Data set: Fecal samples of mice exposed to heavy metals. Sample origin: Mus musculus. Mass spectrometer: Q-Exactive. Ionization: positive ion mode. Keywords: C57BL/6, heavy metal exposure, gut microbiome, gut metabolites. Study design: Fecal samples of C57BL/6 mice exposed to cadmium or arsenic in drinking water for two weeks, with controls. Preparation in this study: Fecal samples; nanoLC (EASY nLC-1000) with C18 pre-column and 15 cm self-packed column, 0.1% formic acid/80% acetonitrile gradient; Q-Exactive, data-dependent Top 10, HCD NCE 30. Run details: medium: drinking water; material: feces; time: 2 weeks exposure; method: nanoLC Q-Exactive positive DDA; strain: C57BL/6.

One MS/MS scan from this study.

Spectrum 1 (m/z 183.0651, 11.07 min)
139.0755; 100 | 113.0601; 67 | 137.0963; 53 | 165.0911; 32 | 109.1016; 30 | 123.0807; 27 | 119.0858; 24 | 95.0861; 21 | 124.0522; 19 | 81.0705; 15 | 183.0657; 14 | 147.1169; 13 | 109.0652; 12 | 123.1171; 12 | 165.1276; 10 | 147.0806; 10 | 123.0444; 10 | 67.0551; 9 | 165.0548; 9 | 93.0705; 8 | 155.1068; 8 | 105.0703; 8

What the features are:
1 (183.0651): Ion C9H11O4+, likely [M+H]+ of C9H10O4; structure open.
Fragment ions: 67.0551: C5H7+ (loss of C4H4O4); 81.0705: C6H9+ (loss of C3H2O4); 93.0705: C7H9+ (loss of C2H2O4); 95.0861: C7H11+ (loss of C2O4); 105.0703: C8H9+ (loss of CH2O4); 109.0652: C7H9O+ (loss of C2H2O3); 113.0601: C6H9O2+ (loss of C3H2O2); 123.0444: C7H7O2+ (loss of C2H4O2); 124.0522: C7H8O2+•; 139.0755: C8H11O2+ (loss of CO2); 165.0548: C9H9O3+ (loss of H2O); 183.0657: C9H11O4+ precursor
